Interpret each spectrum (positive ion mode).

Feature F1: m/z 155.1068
(55.0547,169) C4H7+ loss of C5H8O2 | (67.0546,482) C5H7+ loss of C4H8O2 | (81.0700,260) C6H9+ loss of C3H6O2 | (95.0492,201) C6H7O+ loss of C3H8O | (95.0856,974) C7H11+ loss of C2H4O2 | (97.0649,505) C6H9O+ loss of C3H6O | (99.0441,992) C5H7O2+ loss of C4H8 | (99.0805,217) C6H11O+ loss of C3H4O | (109.0649,301) C7H9O+ loss of C2H6O | (109.1014,999) C8H13+ loss of CH2O2 | (113.0598,352) C6H9O2+ loss of C3H6 | (113.9639,255) | (137.0965,385) | (155.1069,217) precursor
Composition C9H15O2+; not identified further. Retention time: 169 s.

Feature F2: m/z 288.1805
(95.0856,430) C7H11+ loss of C7H15NO5 | (97.0649,616) C6H9O+ loss of C8H17NO4 | (99.0441,241) C5H7O2+ loss of C9H19NO3 | (101.0598,487) C5H9O2+ loss of C9H17NO3 | (107.0857,186) C8H11+ loss of C6H15NO5 | (109.0650,292) C7H9O+ loss of C7H17NO4 | (111.0442,188) C6H7O2+ loss of C8H19NO3 | (111.0806,312) C7H11O+ loss of C7H15NO4 | (113.0598,999) C6H9O2+ loss of C8H17NO3 | (121.1014,286) | (123.0807,778) | (131.0707,214) C6H11O3+ loss of C8H15NO2 | (169.0860,411) C9H13O3+ loss of C5H13NO2 | (195.1021,383) C11H15O3+ loss of C3H11NO2
Ion formula probably C14H26NO5+. Retention time: 169 s.

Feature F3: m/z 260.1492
(95.0856,436) C7H11+ loss of C5H11NO5 | (97.0649,153) C6H9O+ loss of C6H13NO4 | (113.0599,152) C6H9O2+ loss of C6H13NO3 | (119.0858,125) C9H11+ loss of C3H11NO5 | (121.1014,256) | (123.0807,999) | (123.1171,125) C9H15+ loss of C3H7NO5 | (125.0600,108) C7H9O2+ loss of C5H13NO3 | (137.0964,176) | (147.0807,144) C10H11O+ loss of C2H11NO4 | (165.0912,639) C10H13O2+ loss of C2H9NO3 | (167.1068,287) C10H15O2+ loss of C2H7NO3 | (169.0861,127) C9H13O3+ loss of C3H9NO2 | (183.1020,707) C10H15O3+ loss of C2H7NO2
Ion C12H22NO5+, likely [M+NH4]+ of C12H18O5; structure open. Retention time: 171 s.

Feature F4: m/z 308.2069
(59.0496,505) C3H7O+ | (73.0650,433) C4H9O+ | (85.0286,396) C4H5O2+ | (95.0492,336) C6H7O+ | (95.0855,331) C7H11+ | (97.0649,976) C6H9O+ | (99.0441,752) C5H7O2+ | (101.0598,999) C5H9O2+ | (109.0650,325) C7H9O+ loss of C7H21NO5 | (113.0600,549) C6H9O2+ loss of C8H21NO4 | (115.0755,317) C6H11O2+ loss of C8H19NO4 | (121.1013,326) | (123.0807,855) | (125.0600,353) C7H9O2+ loss of C7H21NO4
Ion C14H30NO6+, likely [M+NH4]+ of C14H26O6; structure open. Retention time: 172 s.

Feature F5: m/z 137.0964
(67.0546,197) C5H7+ loss of C4H6O | (81.0701,402) C6H9+ loss of C3H4O | (91.0543,97) C7H7+ loss of C2H6O | (93.0700,242) C7H9+ loss of C2H4O | (95.0493,92) C6H7O+ loss of C3H6 | (95.0605,154) | (95.0856,999) C7H11+ loss of C2H2O | (97.0649,234) C6H9O+ loss of C3H4 | (109.0649,85) C7H9O+ loss of C2H4 | (109.1013,242) C8H13+ loss of CO | (111.0806,193) C7H11O+ loss of C2H2 | (121.1014,238) | (123.0807,263) | (137.0965,750)
Composition C9H13O+; not identified further. Retention time: 173 s.

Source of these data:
Source: Mus musculus
Instrument: Q Exactive
Preparation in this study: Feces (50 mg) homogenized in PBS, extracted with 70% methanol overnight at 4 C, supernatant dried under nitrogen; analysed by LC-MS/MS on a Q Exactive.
Material: feces
Treatment: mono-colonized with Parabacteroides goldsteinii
Study: Mono-Colonized GF Reporter Mice
